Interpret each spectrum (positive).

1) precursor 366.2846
- Dominant (> 33 %): 57.070 [C4H9+] / 71.086 [C5H11+] / 85.101 [C6H13+] / 87.044 [C4H7O2+] / 103.039 [C4H7O3+] / 163.096 [C7H15O4+] / 209.102 [C8H17O6+]
- Intermediate (8–33 %): 59.050 [C3H7O+] / 77.060 [C3H9O2+] / 83.086 [C6H11+] / 89.060 [C4H9O2+] / 103.075 [C5H11O2+] / 107.070 [C4H11O3+] / 147.102 [C7H15O3+] / 155.070 [C8H11O3+] / 165.112 [C7H17O4+] / 191.091 [C8H15O5+] / 349.258 [C18H37O6+ (loss of NH3)]
-> Ion C18H40NO6+, likely [M+NH4]+ of C18H36O6; structure open. Class: Carboxylic acids and derivatives. tR 356 s.
Ranked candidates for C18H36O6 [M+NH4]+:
  2-[2-[2-(2-decoxyethoxy)ethoxy]ethoxy]acetic acid, CCCCCCCCCCOCCOCCOCCOCC(=O)O: 0.44
  other: 0.56

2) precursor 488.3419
- Dominant (> 33 %): 59.050 [C3H7O+] / 89.060 [C4H9O2+] / 133.086 [C6H13O3+]
- Intermediate (8–33 %): 87.044 [C4H7O2+] / 103.075 [C5H11O2+] / 147.102 [C7H15O3+]
- Minor (≤ 8 %): 51.043 / 70.065 / 73.029 [C3H5O2+] / 101.059 [C5H9O2+] / 126.928 / 161.118 / 205.143 [C10H21O4+] / 350.715
-> Ion C22H50NO10+, likely [M+NH4]+ of C22H46O10; structure open. Class: Organooxygen compounds. tR 209 s.
Ranked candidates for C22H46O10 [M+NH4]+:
  CCCOCCOCCOCCOCCOCCOCCOCCOCCOCCOC: 0.28
  COCCOCCOCCOCCOCCOCCOCCOCCOCCOC(C)C: 0.11
  other: 0.61

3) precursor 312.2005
- Dominant (> 33 %): 59.050 [C3H7O+] / 103.039 [C4H7O3+] / 117.055 [C5H9O3+]
- Intermediate (8–33 %): 89.060 [C4H9O2+] / 103.075 [C5H11O2+] / 161.081 [C7H13O4+] / 295.176 [C13H27O7+ (loss of NH3)]
- Minor (≤ 8 %): 117.091 [C6H13O2+] / 133.086 / 161.118 [C8H17O3+] / 248.900
-> Ion C13H30NO7+, likely [M+NH4]+ of C13H26O7; structure open. tR 167 s.

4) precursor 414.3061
- Dominant (> 33 %): 59.050 [C3H7O+] / 89.060 [C4H9O2+] / 103.075 [C5H11O2+]
- Intermediate (8–33 %): 117.091 [C6H13O2+] / 133.086 [C6H13O3+]
- Minor (≤ 8 %): 276.870 / 279.214 / 399.669
-> Ion C19H44NO8+, likely [M+NH4]+ of C19H40O8; structure open. Class: Organooxygen compounds. tR 214 s.
Ranked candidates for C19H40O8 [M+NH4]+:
  CC(CO)OCC(C)OCC(C)OCC(C)OCC(C)OCCOCCO (in silico): 0.08
  CC(O)COC(C)COC(C)COC(C)COC(C)COCCOCCO (in silico): 0.03
  other: 0.89

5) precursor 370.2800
- Dominant (> 33 %): 59.050 [C3H7O+] / 103.075 [C5H11O2+]
- Intermediate (8–33 %): 89.060 [C4H9O2+] / 117.091 [C6H13O2+] / 161.117 [C8H17O3+]
- Minor (≤ 8 %): 57.034 / 73.029 / 73.065 / 87.052 / 87.080 / 101.059 / 115.075 / 120.081 / 133.086 [C6H13O3+] / 134.040 / 202.059 / 306.258 / 353.253 [C17H37O7+ (loss of NH3)]
-> Ion C17H40NO7+, likely [M+NH4]+ of C17H36O7; structure open. Class: Organooxygen compounds. tR 209 s.
Ranked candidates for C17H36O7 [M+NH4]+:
  CC(O)COC(C)COC(C)COC(C)COC(C)COCCO (in silico): 0.10
  CC(CO)OCC(C)OCC(C)OCC(C)OCC(C)OCCO (in silico): 0.03
  other: 0.87

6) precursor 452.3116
- Dominant (> 33 %): 110.071 [C5H8N3+] / 452.312 [precursor]
- Intermediate (8–33 %): 156.077 [C6H10N3O2+] / 406.308 [C23H40N3O3+ (loss of CH2O2)]
- Minor (≤ 8 %): 55.991 / 194.089 / 221.138
-> Ion C24H42N3O5+, likely [M+H]+ of C24H41N3O5; structure open. Class: Carboxylic acids and derivatives. tR 250 s.
Ranked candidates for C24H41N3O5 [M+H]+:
  O=C(O)CCCCCCCCCCCCCCCCC(=O)NC(Cc1cnc[nH]1)C(=O)O (in silico): 0.12
  O=C(CCCCCCCC1OC1CCCCCCCCO)NC(Cc1cnc[nH]1)C(=O)O (in silico): 0.04
  other: 0.84

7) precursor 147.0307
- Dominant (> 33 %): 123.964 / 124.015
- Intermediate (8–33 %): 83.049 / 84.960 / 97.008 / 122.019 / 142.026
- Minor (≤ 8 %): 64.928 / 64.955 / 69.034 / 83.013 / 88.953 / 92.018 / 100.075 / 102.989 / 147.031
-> No confident match or formula. tR 253 s.

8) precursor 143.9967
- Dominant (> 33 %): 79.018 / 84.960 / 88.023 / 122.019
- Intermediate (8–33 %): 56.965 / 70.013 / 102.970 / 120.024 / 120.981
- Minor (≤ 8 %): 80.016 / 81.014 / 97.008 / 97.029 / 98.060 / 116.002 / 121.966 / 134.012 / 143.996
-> Not annotated. tR 220 s.

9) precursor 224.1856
- Dominant (> 33 %): 73.065 [C4H9O+]
- Intermediate (8–33 %): 59.050 [C3H7O+] / 87.080 [C5H11O+] / 131.107 [C7H15O2+ (loss of C3H11NO2)] / 155.975 / 177.956 / 200.973
- Minor (≤ 8 %): 57.034 [C3H5O+] / 89.060 [C4H9O2+] / 113.964 / 141.958 / 159.969 / 174.994 / 207.159 [C10H23O4+ (loss of NH3)]
-> Ion C10H26NO4+, likely [M+NH4]+ of C10H22O4; structure open. Class: Organooxygen compounds. tR 167 s.
Ranked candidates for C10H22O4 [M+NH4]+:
  COCC(C)OCC(C)OCC(C)O: 0.10
  3-[3-(3-methoxypropoxy)propoxy]propan-1-ol, COCCCOCCCOCCCO: 0.09
  other: 0.81

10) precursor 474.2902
- Dominant (> 33 %): 103.039 [C4H7O3+]
- Intermediate (8–33 %): 59.050 [C3H7O+] / 89.060 [C4H9O2+] / 117.055 [C5H9O3+] / 133.086 [C6H13O3+]
- Minor (≤ 8 %): 63.925 / 177.111
-> Ion C20H44NO11+, likely [M+NH4]+ of C20H40O11; structure open. tR 185 s.
Ranked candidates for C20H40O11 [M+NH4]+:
  COCCOCCOCCOCCOCCOCCOCCOCCOCC(=O)OC: 0.16
  CCOC(=O)COCCOCCOCCOCCOCCOCCOCCOCCO (in silico): 0.06
  COC(=O)CCOCCOCCOCCOCCOCCOCCOCCOCCO: 0.03
  other: 0.75

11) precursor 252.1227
- Dominant (> 33 %): 59.050 / 101.060 / 136.076 [C8H10NO+] / 165.054 [C9H9O3+ (loss of C4H9NO)] / 182.081 [C9H12NO3+ (loss of C4H6O)]
- Intermediate (8–33 %): 117.055 / 117.091
- Minor (≤ 8 %): 57.034 / 73.065 / 103.075 / 112.880 / 119.048 [C8H7O+] / 123.044 [C7H7O2+] / 137.079 / 206.117 [C12H16NO2+ (loss of CH2O2)] / 210.952 / 211.144 / 228.913
-> Level 3: C13H17NO4 | [M+H]+ | Tyr-C4:0 or isomer | CCCC(=O)NC(Cc1ccc(O)cc1)C(=O)O. tR 151 s.

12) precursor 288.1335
- Dominant (> 33 %): 110.071 [C5H8N3+] / 133.065 [C9H9O+]
- Intermediate (8–33 %): 242.129 [C14H16N3O+ (loss of CH2O2)] / 288.134 [precursor]
- Minor (≤ 8 %): 134.068 / 270.123 [C15H16N3O2+ (loss of H2O)]
-> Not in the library, but it fragments like 3-(1H-imidazol-5-yl)-2-(4-methoxybenzamido)propanoic acid (COc1ccc(C(=O)NC(Cc2cnc[nH]2)C(=O)O)cc1) offset by -1.9793 = +CH2 -O. Formula C15H17N3O3, [M+H]+. The link is tentative. tR 148 s.

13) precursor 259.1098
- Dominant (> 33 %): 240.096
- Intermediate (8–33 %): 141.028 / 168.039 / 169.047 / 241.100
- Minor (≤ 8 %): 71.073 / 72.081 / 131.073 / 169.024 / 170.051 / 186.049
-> No confident match or formula. tR 163 s.

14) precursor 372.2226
- Dominant (> 33 %): 103.039 [C4H7O3+]
- Intermediate (8–33 %): 87.044 [C4H7O2+] / 89.060 [C4H9O2+] / 133.086 [C6H13O3+] / 147.065 [C6H11O4+]
- Minor (≤ 8 %): 59.050 [C3H7O+] / 70.065 / 103.075 / 107.070 / 121.086 / 131.070 [C6H11O3+] / 163.096 / 177.112 / 207.123 / 355.197 [C15H31O9+ (loss of NH3)]
-> Ion C15H34NO9+, likely [M+NH4]+ of C15H30O9; structure open. tR 152 s.
Ranked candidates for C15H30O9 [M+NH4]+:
  O=C(O)CCOCCOCCOCCOCCOCCOCCO: 0.14
  COC(=O)COCCOCCOCCOCCOCCOCCO: 0.08
  O=COCCOCCOCCOCCOCCOCCOCCO (in silico): 0.05
  other: 0.73

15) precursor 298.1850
- Dominant (> 33 %): 59.050 [C3H7O+] / 103.039 [C4H7O3+]
- Intermediate (8–33 %): 89.060 [C4H9O2+] / 103.075 [C5H11O2+] / 117.055 [C5H9O3+] / 147.065 [C6H11O4+] / 281.159 [C12H25O7+ (loss of NH3)]
- Minor (≤ 8 %): 87.044 [C4H7O2+] / 104.042 / 107.070 / 119.070 / 133.086 / 147.101 [C7H15O3+] / 161.081 / 161.117 / 177.112 / 205.107 [C9H17O5+ (loss of C3H11NO2)]
-> Ion C12H28NO7+, likely [M+NH4]+ of C12H24O7; structure open. tR 143 s.
Ranked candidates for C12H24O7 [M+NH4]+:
  COCCOCCOCCOCCOCC(=O)OC: 0.25
  COCCOCCOCCOCC(=O)OCCOC (in silico): 0.07
  other: 0.68

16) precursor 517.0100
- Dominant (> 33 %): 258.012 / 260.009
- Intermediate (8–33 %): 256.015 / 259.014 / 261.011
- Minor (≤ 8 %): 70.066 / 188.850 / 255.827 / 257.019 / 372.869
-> No confident match or formula. tR 160 s.

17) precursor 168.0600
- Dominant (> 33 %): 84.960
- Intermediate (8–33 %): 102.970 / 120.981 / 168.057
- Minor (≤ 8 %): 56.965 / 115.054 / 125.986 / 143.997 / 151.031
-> Unknown. tR 192 s.

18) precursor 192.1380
- Dominant (> 33 %): 119.049 [C8H7O+ (loss of C4H11N)] / 192.138 [precursor]
- Intermediate (8–33 %): 107.085 [C8H11+ (loss of C4H7NO)]
- Minor (≤ 8 %): 57.070 / 72.045 / 91.054 / 100.076 [C5H10NO+ (loss of C7H8)] / 109.065 / 120.052 / 130.010 / 133.065 / 151.076
-> The ion is C12H18NO+. Class: Benzene and substituted derivatives. tR 264 s.

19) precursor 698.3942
- Dominant (> 33 %): 89.060 [C4H9O2+] / 103.039 [C4H7O3+] / 121.065 [C8H9O+] / 165.091 [C10H13O2+]
- Intermediate (8–33 %): 87.044 [C4H7O2+] / 93.070 [C7H9+] / 133.086 [C6H13O3+]
- Minor (≤ 8 %): 68.953 / 69.960 / 95.050 [C6H7O+] / 105.071 [C8H9+] / 147.080 [C10H11O+] / 182.805 / 235.114 / 324.818 / 595.668
-> Ion C32H60NO15+, likely [M+NH4]+ of C32H56O15; structure open. Class: Phenol ethers. tR 263 s.
Ranked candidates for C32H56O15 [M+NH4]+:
  O=C(O)COCCOCCOCCOCCOCCOCCOCCOCCOCCOCCOCCOCCOc1ccccc1: 0.35
  other: 0.65

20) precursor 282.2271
- Dominant (> 33 %): 59.050 [C3H7O+] / 73.065 [C4H9O+]
- Intermediate (8–33 %): 57.034 [C3H5O+] / 87.080 [C5H11O+] / 89.060 [C4H9O2+] / 103.075 [C5H11O2+] / 117.091 [C6H13O2+] / 131.107 [C7H15O2+] / 265.200 [C13H29O5+ (loss of NH3)]
- Minor (≤ 8 %): 69.070 [C5H9+] / 99.080 [C6H11O+] / 101.095 [C6H13O+] / 147.101 / 175.133 / 189.150
-> Ion C13H32NO5+, likely [M+NH4]+ of C13H28O5; structure open. Class: Organooxygen compounds. tR 205 s.
Ranked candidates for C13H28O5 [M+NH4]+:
  3-[3-[3-(3-methoxypropoxy)propoxy]propoxy]propan-1-ol, COCCCOCCCOCCCOCCCO: 0.13
  CCOCCOCCCOCCCOCCOC (in silico): 0.05
  COCCCOCCCOCCCOCCOC (in silico): 0.03
  other: 0.79

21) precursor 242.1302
- Dominant (> 33 %): 168.057 [C9H11ClN+ (loss of C4H10O)]
- Intermediate (8–33 %): 186.068 [C9H13ClNO+ (loss of C4H8)] / 242.130 [precursor]
- Minor (≤ 8 %): 57.070 [C4H9+] / 81.070 / 99.026 / 99.043 / 102.035 / 159.818 / 159.969 / 169.061 / 177.980 / 186.033 / 201.066
-> threo-Dihydrobupropion, CC(NC(C)(C)C)C(O)c1cccc(Cl)c1 or a close isomer (C13H20ClNO, [M+H]+). Class: Benzene and substituted derivatives. tR 223 s.
Ranked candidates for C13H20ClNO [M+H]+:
  threo-Dihydrobupropion, CC(NC(C)(C)C)C(O)c1cccc(Cl)c1: 0.48
  other: 0.52

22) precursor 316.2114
- Dominant (> 33 %): 74.060 [C3H8NO+] / 102.055 [C4H8NO2+] / 120.065 [C4H10NO3+] / 128.143
- Intermediate (8–33 %): 56.050 [C3H6N+] / 81.070 [C6H9+] / 95.085 [C7H11+] / 129.147 / 149.060 / 179.144 [C12H19O+] / 298.200 [C16H28NO4+ (loss of H2O)]
- Minor (≤ 8 %): 67.055 [C5H7+] / 81.034 / 85.028 / 103.075 / 109.028 / 109.101 [C8H13+] / 117.054
-> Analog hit: Thr-C11:0 | CCCCCCCCCCC(=O)NC(C(=O)O)C(C)O | [M+H]+ | delta +27.9949 | +CO. So [M+H]+ of C16H29NO5. The link is tentative. tR 269 s.

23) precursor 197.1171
- Dominant (> 33 %): 135.117 [C10H15+ (loss of CH2O3)] / 179.107 [C11H15O2+ (loss of H2O)] / 197.117 [precursor]
- Intermediate (8–33 %): 107.085 [C8H11+ (loss of C3H6O3)] / 113.964 / 133.101 [C10H13+ (loss of CH2O2 + H2O)] / 161.096 [C11H13O+ (loss of 2 H2O)]
- Minor (≤ 8 %): 93.070 [C7H9+] / 105.069 [C8H9+ (loss of C3H8O3)] / 109.101 [C8H13+ (loss of C3H4O3)] / 111.044 / 126.955 / 131.974 / 144.966 / 151.112 [C10H15O+ (loss of CH2O2)] / 152.107 / 153.054 / 180.101
-> Level 2: Loliolide | C11H16O3 | [M+H]+ | CC1(C)CC(O)CC2(C)OC(=O)C=C12. Compound class: Benzofurans. tR 173 s.

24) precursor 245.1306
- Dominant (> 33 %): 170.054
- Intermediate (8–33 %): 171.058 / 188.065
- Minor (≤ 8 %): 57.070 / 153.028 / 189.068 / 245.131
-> Unassigned. tR 193 s.

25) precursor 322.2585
- Dominant (> 33 %): 57.070 [C4H9+] / 71.086 [C5H11+] / 85.101 [C6H13+] / 103.039 [C4H7O3+] / 103.075 [C5H11O2+] / 165.076 [C6H13O5+]
- Intermediate (8–33 %): 59.050 [C3H7O+] / 83.086 [C6H11+] / 87.044 [C4H7O2+] / 89.060 [C4H9O2+] / 107.070 [C4H11O3+] / 119.070 [C5H11O3+] / 147.065 [C6H11O4+] / 199.169 / 305.233 [C16H33O5+ (loss of NH3)]
- Minor (≤ 8 %): 81.070 [C6H9+] / 98.126 / 121.086 [C5H13O3+]
-> Ion C16H36NO5+, likely [M+NH4]+ of C16H32O5; structure open. tR 352 s.
Ranked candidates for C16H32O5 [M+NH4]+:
  2-[2-(2-decoxyethoxy)ethoxy]acetic acid, CCCCCCCCCCOCCOCCOCC(=O)O (in silico): 0.13
  other: 0.87

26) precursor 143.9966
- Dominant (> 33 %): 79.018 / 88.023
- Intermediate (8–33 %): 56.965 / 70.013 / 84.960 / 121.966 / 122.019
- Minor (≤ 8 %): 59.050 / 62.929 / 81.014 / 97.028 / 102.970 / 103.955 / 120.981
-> Unknown. tR 351 s.

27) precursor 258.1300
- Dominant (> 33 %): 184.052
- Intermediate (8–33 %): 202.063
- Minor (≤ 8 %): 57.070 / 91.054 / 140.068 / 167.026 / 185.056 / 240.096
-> Unknown. tR 170 s.

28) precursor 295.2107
- Dominant (> 33 %): 59.050 [C3H7O+]
- Intermediate (8–33 %): 89.060 / 103.075 [C5H11O2+] / 117.091 [C6H13O2+]
- Minor (≤ 8 %): 57.034 [C3H5O+] / 73.029 / 87.044 / 101.060 [C5H9O2+] / 123.117 [C9H15+] / 133.065 / 133.086 / 161.117 [C8H17O3+]
-> Level 3: related to the [M+H]+ ion of PPG (5), CC(O)COC(C)COC(C)COC(C)COC(C)CO, with -CH2 (-14.0157 Da). That gives C14H30O6 ([M+H]+). Probably one CH2 fewer (demethylated form or lower homolog); the site is not known. The scaffold is a hypothesis. tR 181 s.

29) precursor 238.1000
- Dominant (> 33 %): 238.099 [precursor]
- Intermediate (8–33 %): 131.073 [C9H9N+•] / 139.031 [C8H8Cl+ (loss of C5H9NO)] / 166.042 [C9H9ClN+ (loss of C4H8O)] / 167.050 [C9H10ClN+•]
- Minor (≤ 8 %): 55.055 [C4H7+] / 56.050 [C3H6N+] / 70.065 [C4H8N+] / 71.073 / 72.081 [C4H10N+] / 132.081 [C9H10N+] / 167.028 / 168.057 [C9H11ClN+ (loss of C4H6O)] / 182.037 [C9H9ClNO+ (loss of C4H8)] / 184.052 [C9H11ClNO+ (loss of C4H6)] / 193.079 / 196.089 / 220.089 [C13H15ClN+ (loss of H2O)]
-> C13H18ClNO2, seen as [M+H-H2O]+. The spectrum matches Radafaxine, CC1NC(C)(C)COC1(O)c1cccc(Cl)c1 (MSI level 2). tR 163 s.

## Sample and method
Organism: Homo sapiens
Acquired on: Q Exactive
Study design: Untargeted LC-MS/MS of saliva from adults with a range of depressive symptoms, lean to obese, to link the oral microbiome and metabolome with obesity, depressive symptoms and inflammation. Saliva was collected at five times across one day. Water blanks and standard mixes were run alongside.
Run details: material: saliva; time: 16:00 h; extract: 80% methanol
Study: SEED - Saliva Dataset
Keywords: saliva, human, SEED
